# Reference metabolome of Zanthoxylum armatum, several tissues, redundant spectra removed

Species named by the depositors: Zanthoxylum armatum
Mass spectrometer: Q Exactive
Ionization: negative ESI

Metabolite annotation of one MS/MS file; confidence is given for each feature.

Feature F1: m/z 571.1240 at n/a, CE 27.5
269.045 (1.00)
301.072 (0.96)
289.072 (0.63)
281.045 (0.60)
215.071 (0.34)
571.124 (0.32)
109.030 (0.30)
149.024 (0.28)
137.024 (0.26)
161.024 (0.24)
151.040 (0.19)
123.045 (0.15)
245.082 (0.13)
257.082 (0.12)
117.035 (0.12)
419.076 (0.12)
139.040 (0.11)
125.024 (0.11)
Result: Composition C31H23O11-; not identified further. Estimated probability 0.97.
Peak formulas, by exact mass: 571.124 C31H23O11- (precursor); 301.072 C16H13O6-; 289.072 C15H13O6-; 281.045 C16H9O5-; 269.045 C15H9O5-; 257.082 C15H13O4-; 215.071 C13H11O3-; 161.024 C9H5O3-; 151.040 C8H7O3-; 149.024 C8H5O3-; 139.040 C7H7O3-; 137.024 C7H5O3-; 125.024 C6H5O3-; 123.045 C7H7O2-; 117.035 C8H5O-; 109.030 C6H5O2-

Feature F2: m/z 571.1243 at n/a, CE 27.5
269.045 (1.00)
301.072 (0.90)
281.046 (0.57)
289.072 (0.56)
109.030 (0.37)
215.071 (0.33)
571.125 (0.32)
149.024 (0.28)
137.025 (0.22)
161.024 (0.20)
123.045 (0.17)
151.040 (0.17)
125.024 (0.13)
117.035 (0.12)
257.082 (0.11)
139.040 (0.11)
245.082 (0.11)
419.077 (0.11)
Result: Composition C31H23O11-; not identified further. Estimated probability 0.97.
Peak formulas, by exact mass: 571.125 C31H23O11- (precursor); 419.077 C23H15O8-; 301.072 C16H13O6-; 289.072 C15H13O6-; 281.046 C16H9O5-; 269.045 C15H9O5-; 257.082 C15H13O4-; 245.082 C14H13O4-; 215.071 C13H11O3-; 161.024 C9H5O3-; 151.040 C8H7O3-; 149.024 C8H5O3-; 139.040 C7H7O3-; 137.025 C7H5O3-; 125.024 C6H5O3-; 123.045 C7H7O2-; 117.035 C8H5O-; 109.030 C6H5O2-

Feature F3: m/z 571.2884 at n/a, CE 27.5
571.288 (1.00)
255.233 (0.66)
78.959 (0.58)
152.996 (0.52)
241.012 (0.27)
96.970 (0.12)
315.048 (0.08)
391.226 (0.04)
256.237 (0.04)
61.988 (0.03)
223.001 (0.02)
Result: LPI 16:0, C25H49O12P, [M-H]-; lysophosphatidylinositol by its class-specific fragments. The spectrum gives chain length, not branching or attachment site.
Peak formulas, by exact mass: 571.288 C25H48O12P- (precursor); 391.226 C19H36O6P-; 315.048 C9H16O10P-; 255.233 C16H31O2-; 241.012 C6H10O8P-; 152.996 C3H6O5P-; 96.970 H2O4P-; 78.959 O3P-
